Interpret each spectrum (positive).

dict(SpectrumId=1, PrecMz=612.3361, Charge="1+", mz_values=[127.0866, 155.0815, 171.1130, 229.1550, 238.1190, 286.1768, 366.1774, 384.1884, 484.2761, 612.3345], intensity_values=[368, 232, 217, 999, 311, 385, 326, 392, 345, 365], ion=["", "", "C8H15N2O2+", "C11H21N2O3+", "C11H16N3O3+", "", "", "C16H26N5O6+", "C22H38N5O7+", "C27H46N7O9+ (precursor)"])
ID: Likely formula C27H45N7O9 ([M+H]+, ion C27H46N7O9+). Estimated probability 0.94. Eluted at 201 s.

dict(SpectrumId=2, PrecMz=553.2999, Charge="1+", mz_values=[86.0599, 127.0865, 155.0814, 171.0765, 213.1235, 229.1548, 268.1294, 325.1507, 399.2239, 553.2972], intensity_values=[110, 999, 322, 91, 92, 519, 133, 181, 272, 265], ion=["C4H8NO+", "", "", "C7H11N2O3+", "C10H17N2O3+", "C11H21N2O3+", "C12H18N3O4+", "C14H21N4O5+", "C18H31N4O6+", "C25H41N6O8+ (precursor)"])
ID: Likely formula C25H40N6O8 ([M+H]+, ion C25H41N6O8+). Class: Polypeptides. Estimated probability 1.00. Eluted at 181 s.
Ranked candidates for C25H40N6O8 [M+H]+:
- CCC(C)C(NC(=O)C1CCCN1C(=O)CNC(=O)C1CC(O)CN1C(=O)C1CCCN1C(=O)CN)C(=O)O (in silico) (0.09)
- CC(C)CC(NC(=O)C1CCCN1C(=O)CNC(=O)C1CC(O)CN1C(=O)C1CCCN1C(=O)CN)C(=O)O (in silico) (0.03)
- not listed (0.88)

dict(SpectrumId=3, PrecMz=541.2986, Charge="1+", mz_values=[127.0865, 155.0814, 229.1546, 238.1187, 256.1288, 286.1761, 295.1398, 313.1504, 383.2285, 541.2961], intensity_values=[575, 290, 999, 96, 118, 317, 99, 95, 114, 190], ion=["", "", "C11H21N2O3+", "C11H16N3O3+", "C11H18N3O4+", "C13H24N3O4+", "", "C13H21N4O5+", "C18H31N4O5+", "C24H41N6O8+ (precursor)"])
ID: Likely formula C24H40N6O8 ([M+H]+, ion C24H41N6O8+). Estimated probability 0.98. Eluted at 194 s.

dict(SpectrumId=4, PrecMz=674.3145, Charge="1+", mz_values=[120.0806, 171.0764, 268.1293, 285.1560, 318.1448, 387.2031, 415.1976, 515.2600, 543.2548, 546.2548], intensity_values=[219, 423, 226, 222, 368, 333, 272, 178, 999, 847], ion=["C8H10N+", "C7H11N2O3+", "C12H18N3O4+", "C12H21N4O4+", "C16H20N3O4+", "", "", "", "C26H35N6O7+", "C26H36N5O8+"])
ID: Likely formula C31H43N7O10 ([M+H]+, ion C31H44N7O10+). Estimated probability 0.96. Eluted at 182 s.

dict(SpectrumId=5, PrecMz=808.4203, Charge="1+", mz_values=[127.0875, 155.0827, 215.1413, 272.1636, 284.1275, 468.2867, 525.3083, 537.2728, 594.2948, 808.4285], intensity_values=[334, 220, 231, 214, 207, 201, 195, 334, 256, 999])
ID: No annotation. Eluted at 207 s.

dict(SpectrumId=6, PrecMz=594.3267, Charge="1+", mz_values=[127.0865, 155.0815, 183.1493, 234.1239, 252.1345, 286.1767, 309.1562, 337.2237, 440.2505, 594.3239], intensity_values=[999, 496, 278, 125, 167, 382, 160, 149, 257, 243], ion=["", "", "C10H19N2O+", "C12H16N3O2+", "C12H18N3O3+", "", "C14H21N4O4+", "", "C20H34N5O6+", "C27H44N7O8+ (precursor)"])
ID: Likely formula C27H43N7O8 ([M+H]+, ion C27H44N7O8+). Estimated probability 0.98. Eluted at 174 s.
Ranked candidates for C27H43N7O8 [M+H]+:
- CC(C)CC(NC(=O)C1CCCN1C(=O)CNC(=O)C1CCCN1C(=O)C1CCCN1C(=O)CN)C(=O)NCC(=O)O (in silico) (0.13)
- not listed (0.87)

dict(SpectrumId=7, PrecMz=610.3566, Charge="1+", mz_values=[127.0865, 155.0814, 226.1188, 229.1550, 286.1767, 297.1928, 354.2139, 382.2094, 454.2663, 610.3552], intensity_values=[517, 317, 273, 999, 427, 264, 417, 437, 474, 439], ion=["", "", "C10H16N3O3+", "C11H21N2O3+", "", "C14H25N4O3+", "", "C17H28N5O5+", "C21H36N5O6+", "C28H48N7O8+ (precursor)"])
ID: Likely formula C28H47N7O8 ([M+H]+, ion C28H48N7O8+). Class: Polypeptides. Estimated probability 0.99. Eluted at 212 s.

dict(SpectrumId=8, PrecMz=385.2452, Charge="1+", mz_values=[70.0651, 72.0808, 86.0965, 127.0867, 143.1180, 155.0816, 169.1338, 171.1130, 215.1394, 272.1611], intensity_values=[999, 28, 171, 350, 21, 156, 60, 21, 851, 178], ion=["C4H8N+", "", "C5H12N+", "", "", "", "C9H17N2O+", "", "C10H19N2O3+", "C12H22N3O4+"])
ID: Likely formula C18H32N4O5 ([M+H]+, ion C18H33N4O5+). Estimated probability 0.99. Eluted at 183 s.
Ranked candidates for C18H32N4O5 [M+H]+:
- CC(C)CC(N)C(=O)NCC(=O)N1CCCC1C(=O)NC(C(=O)O)C(C)C (in silico) (0.11)
- CCC(C)C(N)C(=O)NCC(=O)N1CCCC1C(=O)NC(C(=O)O)C(C)C (in silico) (0.09)
- not listed (0.80)

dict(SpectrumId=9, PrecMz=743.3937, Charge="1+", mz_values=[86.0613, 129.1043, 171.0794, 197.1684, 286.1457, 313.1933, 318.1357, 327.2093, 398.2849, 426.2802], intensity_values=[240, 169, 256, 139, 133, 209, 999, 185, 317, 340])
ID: Unassigned. Eluted at 205 s.

dict(SpectrumId=10, PrecMz=582.3250, Charge="1+", mz_values=[86.0600, 127.0866, 141.1024, 155.0816, 169.0975, 226.1196, 300.1934, 357.2149, 451.2321, 582.3278], intensity_values=[318, 999, 412, 628, 433, 613, 836, 380, 276, 486], ion=["C4H8NO+", "", "C7H13N2O+", "", "C8H13N2O2+", "C10H16N3O3+", "C15H22N7+", "", "", "C26H44N7O8+ (precursor)"])
ID: Ion formula C26H44N7O8+; adduct and structure open. Another ion of the same compound would help confirm this. Estimated probability 0.93. Eluted at 199 s.

dict(SpectrumId=11, PrecMz=537.3038, Charge="1+", mz_values=[127.0866, 155.0815, 229.1551, 234.1241, 252.1346, 286.1768, 309.1562, 383.2296, 480.2814, 537.3021], intensity_values=[999, 456, 551, 110, 140, 94, 247, 279, 93, 271], ion=["", "", "C11H21N2O3+", "C12H16N3O2+", "C12H18N3O3+", "C13H24N3O4+", "C14H21N4O4+", "C18H31N4O5+", "C23H38N5O6+ loss of C2H3NO", "C25H41N6O7+ (precursor)"])
ID: Likely formula C25H40N6O7 ([M+H]+, ion C25H41N6O7+). Estimated probability 1.00. Eluted at 192 s.
Ranked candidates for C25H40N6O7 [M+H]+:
- CCC(C)C(NC(=O)C1CCCN1C(=O)CNC(=O)C1CCCN1C(=O)C1CCCN1C(=O)CN)C(=O)O (in silico) (0.09)
- CC(C)CC(NC(=O)C1CCCN1C(=O)CNC(=O)C1CCCN1C(=O)C1CCCN1C(=O)CN)C(=O)O (in silico) (0.03)
- not listed (0.88)

dict(SpectrumId=12, PrecMz=557.3301, Charge="1+", mz_values=[72.0807, 86.0599, 86.0963, 127.0866, 155.0816, 183.1498, 229.1554, 244.1302, 286.1775, 557.3320], intensity_values=[197, 113, 337, 327, 198, 86, 999, 78, 262, 78], ion=["C4H10N+", "C4H8NO+", "C5H12N+", "", "", "C10H19N2O+", "C11H21N2O3+", "C10H18N3O4+", "", "C25H45N6O8+ (precursor)"])
ID: Likely formula C25H44N6O8 ([M+H]+, ion C25H45N6O8+). Estimated probability 0.95. Eluted at 212 s.

dict(SpectrumId=13, PrecMz=582.3256, Charge="1+", mz_values=[127.0867, 155.0816, 226.1192, 229.1552, 269.1611, 286.1771, 326.1830, 354.1778, 454.2663, 582.3248], intensity_values=[355, 250, 396, 999, 193, 409, 179, 545, 324, 230], ion=["", "", "C10H16N3O3+", "C11H21N2O3+", "C12H21N4O3+", "", "C14H24N5O4+", "C15H24N5O5+", "C21H36N5O6+", "C26H44N7O8+ (precursor)"])
ID: Likely formula C26H43N7O8 ([M+H]+, ion C26H44N7O8+). Estimated probability 1.00. Eluted at 204 s.

dict(SpectrumId=14, PrecMz=612.3362, Charge="1+", mz_values=[127.0867, 155.0816, 229.1552, 256.1296, 286.1770, 327.1669, 366.1778, 384.1891, 454.2667, 612.3359], intensity_values=[418, 280, 999, 267, 412, 189, 498, 358, 307, 355], ion=["", "", "C11H21N2O3+", "", "", "C14H23N4O5+", "C16H24N5O5+", "C16H26N5O6+", "C21H36N5O6+", "C27H46N7O9+ (precursor)"])
ID: Likely formula C27H45N7O9 ([M+H]+, ion C27H46N7O9+). Estimated probability 0.92. Eluted at 204 s.

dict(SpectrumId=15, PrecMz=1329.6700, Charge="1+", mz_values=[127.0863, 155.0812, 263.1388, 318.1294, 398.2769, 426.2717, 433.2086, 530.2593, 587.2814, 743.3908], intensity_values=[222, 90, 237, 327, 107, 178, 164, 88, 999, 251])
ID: Unknown. Eluted at 210 s.

dict(SpectrumId=16, PrecMz=458.2616, Charge="1+", mz_values=[68.0496, 72.0809, 86.0601, 86.0964, 143.0818, 143.1181, 171.0767, 175.1081, 189.0873, 288.1559], intensity_values=[39, 34, 623, 56, 182, 92, 367, 75, 31, 999], ion=["", "", "C4H8NO+", "C5H12N+", "C6H11N2O2+", "C7H15N2O+", "C7H11N2O3+", "C7H15N2O3+", "", "C12H22N3O5+"])
ID: Likely formula C20H35N5O7 ([M+H]+, ion C20H36N5O7+). Class: Carboxylic acids and derivatives. Estimated probability 1.00. Eluted at 192 s.

dict(SpectrumId=17, PrecMz=600.3360, Charge="1+", mz_values=[86.0600, 86.0963, 143.0815, 171.0765, 189.1235, 242.1503, 270.1453, 359.1927, 483.2926, 511.2872], intensity_values=[154, 180, 139, 645, 118, 104, 417, 999, 125, 152], ion=["C4H8NO+", "C5H12N+", "C6H11N2O2+", "C7H11N2O3+", "C8H17N2O3+", "C11H20N3O3+", "", "C15H27N4O6+", "C22H39N6O6+", "C23H39N6O7+ loss of C3H7NO2"])
ID: Likely formula C26H45N7O9 ([M+H]+, ion C26H46N7O9+). Estimated probability 0.93. Eluted at 194 s.

dict(SpectrumId=18, PrecMz=673.3519, Charge="1+", mz_values=[86.0601, 143.0817, 171.0767, 188.1032, 242.1505, 270.1454, 341.1825, 412.2568, 440.2512, 503.2461], intensity_values=[226, 189, 999, 281, 286, 789, 444, 229, 293, 985], ion=["C4H8NO+", "C6H11N2O2+", "C7H11N2O3+", "C7H14N3O3+", "C11H20N3O3+", "", "", "C19H34N5O5+", "", "C20H35N6O9+"])
ID: Likely formula C28H48N8O11 ([M+H]+, ion C28H49N8O11+). Estimated probability 0.93. Eluted at 174 s.

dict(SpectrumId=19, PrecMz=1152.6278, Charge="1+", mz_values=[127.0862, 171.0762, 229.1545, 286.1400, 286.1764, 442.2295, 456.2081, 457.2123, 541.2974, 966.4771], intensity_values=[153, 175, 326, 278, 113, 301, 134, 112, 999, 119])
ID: No annotation. Eluted at 179 s.

dict(SpectrumId=20, PrecMz=612.3358, Charge="1+", mz_values=[127.0866, 155.0816, 171.1131, 229.1552, 238.1192, 286.1770, 366.1779, 384.1889, 484.2769, 612.3357], intensity_values=[305, 187, 178, 999, 261, 375, 325, 398, 388, 404], ion=["", "", "C8H15N2O2+", "C11H21N2O3+", "C11H16N3O3+", "", "C16H24N5O5+", "C16H26N5O6+", "C22H38N5O7+", "C27H46N7O9+ (precursor)"])
ID: Likely formula C27H45N7O9 ([M+H]+, ion C27H46N7O9+). Estimated probability 0.95. Eluted at 189 s.

dict(SpectrumId=21, PrecMz=458.2613, Charge="1+", mz_values=[70.0651, 72.0807, 86.0600, 86.0964, 143.0815, 143.1179, 171.0765, 175.1078, 199.1806, 288.1557], intensity_values=[62, 96, 635, 191, 195, 101, 365, 74, 50, 999], ion=["C4H8N+", "C4H10N+", "C4H8NO+", "C5H12N+", "C6H11N2O2+", "C7H15N2O+", "C7H11N2O3+", "C7H15N2O3+", "C11H23N2O+", "C12H22N3O5+"])
ID: Likely formula C20H35N5O7 ([M+H]+, ion C20H36N5O7+). Estimated probability 0.99. Eluted at 196 s.

dict(SpectrumId=22, PrecMz=561.2669, Charge="1+", mz_values=[86.0598, 86.0962, 127.0864, 143.0812, 155.0812, 171.0762, 187.1073, 263.1389, 320.1604, 433.2081], intensity_values=[180, 52, 155, 81, 104, 196, 57, 999, 170, 714], ion=["C4H8NO+", "C5H12N+", "", "C6H11N2O2+", "", "C7H11N2O3+", "C8H15N2O3+", "C14H19N2O3+", "C16H22N3O4+", "C21H29N4O6+"])
ID: Likely formula C26H36N6O8 ([M+H]+, ion C26H37N6O8+). Estimated probability 0.97. Eluted at 202 s.

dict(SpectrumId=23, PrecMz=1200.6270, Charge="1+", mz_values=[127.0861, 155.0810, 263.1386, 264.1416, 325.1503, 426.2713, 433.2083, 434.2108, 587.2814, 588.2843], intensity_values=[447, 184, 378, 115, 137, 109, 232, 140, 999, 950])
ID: Unassigned. Eluted at 210 s.

dict(SpectrumId=24, PrecMz=487.2512, Charge="1+", mz_values=[72.0808, 86.0601, 86.0965, 143.0816, 143.1180, 171.0765, 242.1136, 313.1869, 341.1816, 487.2494], intensity_values=[161, 135, 78, 159, 153, 652, 999, 343, 234, 89], ion=["C4H10N+", "C4H8NO+", "C5H12N+", "C6H11N2O2+", "C7H15N2O+", "C7H11N2O3+", "C10H16N3O4+", "", "C15H25N4O5+", "C20H35N6O8+ (precursor)"])
ID: Likely formula C20H34N6O8 ([M+H]+, ion C20H35N6O8+). Estimated probability 0.98. Eluted at 207 s.

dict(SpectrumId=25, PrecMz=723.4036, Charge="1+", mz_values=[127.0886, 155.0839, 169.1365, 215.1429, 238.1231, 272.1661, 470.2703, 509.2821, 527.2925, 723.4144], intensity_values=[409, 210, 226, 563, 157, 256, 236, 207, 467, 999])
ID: No confident match or formula. Eluted at 192 s.

dict(SpectrumId=26, PrecMz=385.2454, Charge="1+", mz_values=[70.0652, 72.0809, 86.0966, 127.0868, 129.1025, 155.0818, 157.0975, 183.1498, 229.1554, 286.1772], intensity_values=[999, 129, 33, 288, 19, 135, 24, 35, 779, 144], ion=["C4H8N+", "C4H10N+", "", "", "", "", "", "", "C11H21N2O3+", "C13H24N3O4+ loss of C5H9NO"])
ID: Likely formula C18H32N4O5 ([M+H]+, ion C18H33N4O5+). Estimated probability 0.97. Eluted at 205 s.
Ranked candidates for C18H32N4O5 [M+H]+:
- CC(C)CC(NC(=O)C1CCCN1C(=O)CNC(=O)C(N)C(C)C)C(=O)O (in silico) (0.04)
- CCC(C)C(NC(=O)C1CCCN1C(=O)CNC(=O)C(N)C(C)C)C(=O)O (in silico) (0.04)
- CCC(C)C(NC(=O)C1CCCN1C(=O)C(NC(=O)CN)C(C)C)C(=O)O (in silico) (0.03)
- not listed (0.89)

dict(SpectrumId=27, PrecMz=553.2985, Charge="1+", mz_values=[86.0600, 127.0866, 155.0816, 171.0767, 229.1552, 250.1192, 268.1300, 325.1510, 399.2249, 553.2985], intensity_values=[120, 999, 352, 77, 519, 99, 141, 171, 269, 191], ion=["C4H8NO+", "", "", "C7H11N2O3+", "C11H21N2O3+", "C12H16N3O3+", "C12H18N3O4+", "C14H21N4O5+", "C18H31N4O6+", "C25H41N6O8+ (precursor)"])
ID: Likely formula C25H40N6O8 ([M+H]+, ion C25H41N6O8+). Estimated probability 1.00. Eluted at 184 s.
Ranked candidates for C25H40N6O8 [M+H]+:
- CCC(C)C(NC(=O)C1CCCN1C(=O)CNC(=O)C1CC(O)CN1C(=O)C1CCCN1C(=O)CN)C(=O)O (in silico) (0.09)
- CC(C)CC(NC(=O)C1CCCN1C(=O)CNC(=O)C1CC(O)CN1C(=O)C1CCCN1C(=O)CN)C(=O)O (in silico) (0.03)
- not listed (0.88)

dict(SpectrumId=28, PrecMz=582.3251, Charge="1+", mz_values=[127.0866, 155.0815, 226.1190, 229.1551, 269.1609, 286.1769, 326.1828, 354.1776, 454.2662, 582.3242], intensity_values=[370, 274, 363, 999, 193, 379, 198, 518, 318, 292], ion=["", "", "C10H16N3O3+", "C11H21N2O3+", "C12H21N4O3+", "", "C14H24N5O4+", "C15H24N5O5+", "C21H36N5O6+", "C26H44N7O8+ (precursor)"])
ID: Likely formula C26H43N7O8 ([M+H]+, ion C26H44N7O8+). Estimated probability 1.00. Eluted at 189 s.

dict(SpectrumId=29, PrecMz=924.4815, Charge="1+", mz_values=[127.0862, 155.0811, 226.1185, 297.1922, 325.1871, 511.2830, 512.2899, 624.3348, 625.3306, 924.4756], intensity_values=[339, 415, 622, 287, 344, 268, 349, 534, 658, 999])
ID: Not annotated. Eluted at 180 s.

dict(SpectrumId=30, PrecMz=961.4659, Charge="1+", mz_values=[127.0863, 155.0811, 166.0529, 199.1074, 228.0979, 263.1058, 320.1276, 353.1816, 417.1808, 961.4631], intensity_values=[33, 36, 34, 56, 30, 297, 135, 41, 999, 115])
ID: Unassigned. Eluted at 188 s.

dict(SpectrumId=31, PrecMz=482.2990, Charge="1+", mz_values=[70.0651, 127.0866, 155.0815, 183.1494, 211.1443, 215.1392, 268.1661, 272.1609, 395.2293, 482.2968], intensity_values=[999, 533, 312, 682, 134, 599, 151, 678, 99, 171], ion=["C4H8N+", "", "", "C10H19N2O+", "C11H19N2O2+", "C10H19N2O3+", "C13H22N3O3+", "C12H22N3O4+", "C19H31N4O5+ loss of C4H9NO", "C23H40N5O6+ (precursor)"])
ID: Likely formula C23H39N5O6 ([M+H]+, ion C23H40N5O6+). Estimated probability 0.99. Eluted at 205 s.

dict(SpectrumId=32, PrecMz=227.1395, Charge="1+", mz_values=[68.0496, 70.0652, 86.0602, 86.0965, 114.0552, 114.0915, 124.1123, 153.1388, 181.1340, 227.1395], intensity_values=[686, 182, 651, 999, 155, 54, 70, 134, 104, 138], ion=["C4H6N+", "", "C4H8NO+", "C5H12N+", "C5H8NO2+", "C6H12NO+", "", "C9H17N2+ loss of C2H2O3", "C10H17N2O+ loss of CH2O2", "C11H19N2O3+ (precursor)"])
ID: Tentative: cyclo(L-Leu-L-4-Hyp) (C11H18N2O3, [M+H]+), CC(C)CC1NC(=O)C2CC(O)CN2C1=O, or a close isomer. Eluted at 190 s.

dict(SpectrumId=33, PrecMz=512.3086, Charge="1+", mz_values=[70.0651, 72.0807, 86.0600, 127.0866, 155.0815, 229.1549, 230.1581, 286.1766, 287.1798, 400.2272], intensity_values=[516, 163, 190, 371, 227, 999, 379, 354, 138, 275], ion=["C4H8N+", "C4H10N+", "C4H8NO+", "", "", "C11H21N2O3+", "", "C13H24N3O4+", "", ""])
ID: Likely formula C24H41N5O7 ([M+H]+, ion C24H42N5O7+). Estimated probability 0.97. Eluted at 212 s.

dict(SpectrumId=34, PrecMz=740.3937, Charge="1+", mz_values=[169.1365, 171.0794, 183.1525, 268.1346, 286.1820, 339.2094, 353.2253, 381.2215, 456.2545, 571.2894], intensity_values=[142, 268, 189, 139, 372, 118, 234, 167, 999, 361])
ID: No confident match or formula. Eluted at 180 s.

dict(SpectrumId=35, PrecMz=626.3511, Charge="1+", mz_values=[127.0865, 155.0814, 215.1392, 238.1189, 256.1295, 272.1611, 337.1874, 412.2200, 470.2612, 626.3508], intensity_values=[364, 248, 999, 412, 252, 464, 238, 373, 538, 514], ion=["", "", "C10H19N2O3+", "C11H16N3O3+", "C11H18N3O4+", "", "", "C18H30N5O6+", "C21H36N5O7+", "C28H48N7O9+ (precursor)"])
ID: Likely formula C28H47N7O9 ([M+H]+, ion C28H48N7O9+). Estimated probability 0.93. Eluted at 178 s.

dict(SpectrumId=36, PrecMz=513.3055, Charge="1+", mz_values=[70.0651, 72.0807, 127.0866, 155.0816, 229.1552, 230.1585, 286.1770, 385.2457, 400.2279, 513.3091], intensity_values=[403, 277, 342, 212, 999, 116, 441, 73, 102, 108], ion=["C4H8N+", "C4H10N+", "", "", "C11H21N2O3+", "", "C13H24N3O4+", "C18H33N4O5+", "", "C23H41N6O7+ (precursor)"])
ID: Likely formula C23H40N6O7 ([M+H]+, ion C23H41N6O7+). Class: Polypeptides. Estimated probability 0.98. Eluted at 211 s.

dict(SpectrumId=37, PrecMz=227.1398, Charge="1+", mz_values=[68.0492, 69.0697, 86.0599, 86.0961, 113.0708, 114.0548, 136.1120, 153.1386, 199.1443, 227.1395], intensity_values=[195, 117, 270, 999, 46, 210, 53, 30, 29, 80], ion=["C4H6N+", "", "C4H8NO+", "C5H12N+", "", "C5H8NO2+", "C9H14N+ loss of C2H5NO3", "C9H17N2+ loss of C2H2O3", "C10H19N2O2+ loss of CO", "C11H19N2O3+ (precursor)"])
ID: [M+H]+ of C11H18N2O3. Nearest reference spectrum cyclo(L-Leu-L-4-Hyp), CC(C)CC1NC(=O)C2CC(O)CN2C1=O; the fit is partial, so an isomer is as likely. Eluted at 181 s.

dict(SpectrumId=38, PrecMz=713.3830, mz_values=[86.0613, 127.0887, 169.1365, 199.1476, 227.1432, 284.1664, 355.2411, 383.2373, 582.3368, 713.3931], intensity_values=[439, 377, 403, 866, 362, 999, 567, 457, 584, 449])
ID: Not annotated. Eluted at 177 s.

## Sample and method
Sample origin: Burkholderia
Mass spectrometer: Orbitrap ID-X
Medium: 2S4G
Extract: XAD resin
Method: Orbitrap ID-X LC-MS/MS
Project: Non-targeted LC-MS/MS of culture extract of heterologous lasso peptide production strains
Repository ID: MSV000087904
